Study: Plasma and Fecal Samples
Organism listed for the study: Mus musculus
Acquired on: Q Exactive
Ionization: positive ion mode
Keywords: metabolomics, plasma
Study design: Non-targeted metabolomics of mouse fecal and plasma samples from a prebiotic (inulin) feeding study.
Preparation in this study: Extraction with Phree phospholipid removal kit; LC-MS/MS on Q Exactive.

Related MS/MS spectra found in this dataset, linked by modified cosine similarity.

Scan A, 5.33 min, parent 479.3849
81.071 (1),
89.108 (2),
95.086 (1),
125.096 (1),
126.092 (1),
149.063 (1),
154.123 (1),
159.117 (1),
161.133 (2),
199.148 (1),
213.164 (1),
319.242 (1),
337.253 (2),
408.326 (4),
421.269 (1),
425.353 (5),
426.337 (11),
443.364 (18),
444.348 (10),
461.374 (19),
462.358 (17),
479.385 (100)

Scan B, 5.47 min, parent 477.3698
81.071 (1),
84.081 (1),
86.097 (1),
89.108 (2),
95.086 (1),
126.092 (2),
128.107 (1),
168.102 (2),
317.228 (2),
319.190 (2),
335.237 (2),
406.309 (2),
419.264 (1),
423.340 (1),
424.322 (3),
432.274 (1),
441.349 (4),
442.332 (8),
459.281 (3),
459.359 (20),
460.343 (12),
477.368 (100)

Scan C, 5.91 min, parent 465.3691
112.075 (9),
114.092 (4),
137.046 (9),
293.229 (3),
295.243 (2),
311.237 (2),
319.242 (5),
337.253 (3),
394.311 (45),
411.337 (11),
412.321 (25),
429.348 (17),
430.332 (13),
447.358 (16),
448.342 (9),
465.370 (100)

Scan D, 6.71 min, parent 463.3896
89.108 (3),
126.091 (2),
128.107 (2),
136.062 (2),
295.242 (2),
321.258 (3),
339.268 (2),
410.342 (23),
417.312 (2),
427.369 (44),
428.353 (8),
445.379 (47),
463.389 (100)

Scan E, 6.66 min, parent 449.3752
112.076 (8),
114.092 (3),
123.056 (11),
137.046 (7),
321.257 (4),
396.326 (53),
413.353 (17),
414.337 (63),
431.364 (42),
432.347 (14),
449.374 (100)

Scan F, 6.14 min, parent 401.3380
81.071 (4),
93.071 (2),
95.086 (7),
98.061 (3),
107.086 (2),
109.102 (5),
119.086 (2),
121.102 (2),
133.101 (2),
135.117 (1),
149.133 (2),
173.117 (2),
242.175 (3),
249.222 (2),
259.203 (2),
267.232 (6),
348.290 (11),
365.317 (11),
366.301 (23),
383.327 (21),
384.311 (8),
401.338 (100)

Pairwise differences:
A - C: 14.016 (+CH2)
A - D: 15.995 (+O)
A - B: 2.015 (+H2)
A - F: 78.047 (+C6H6)
A - E: 30.010 (+CH2O)

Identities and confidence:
C: [M+H]+ of C27H48N2O4. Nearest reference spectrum 1,3-diaminopropane-CA, C(CCN)NC(=O)CCC(C)C1CCC2C3C(O)CC4CC(O)CCC4(C)C3CC(O)C12C; the fit is partial, so an isomer is as likely.
A: Ion C28H51N2O4+, likely [M+H]+ of C28H50N2O4; structure open. Class: Steroids and steroid derivatives.
D: Fragment formulas: 445.379 C28H49N2O2+, 427.369 C28H47N2O+, 410.342 C28H44NO+. Ion C28H51N2O3+, likely [M+H]+ of C28H50N2O3; structure open. Class: Steroids and steroid derivatives. Estimated probability 0.93.
B: Main product ions: 460.343 C28H46NO4+, 459.359 C28H47N2O3+, 442.332 C28H44NO3+, 441.349 C28H45N2O2+. Ion C28H49N2O4+, likely [M+H]+ of C28H48N2O4; structure open. Class: Steroids and steroid derivatives. Estimated probability 0.82.
F: Peaks explained: 384.311 C22H42NO4+, 383.327 C22H43N2O3+, 366.301 C22H40NO3+, 365.317 C22H41N2O2+, 348.290 C22H38NO2+, 95.086 C7H11+. Ion C22H45N2O4+, likely [M+H]+ of C22H44N2O4; structure open. Estimated probability 0.92.
E: Ion C27H49N2O3+, likely [M+H]+ of C27H48N2O3; structure open. Class: Steroids and steroid derivatives.
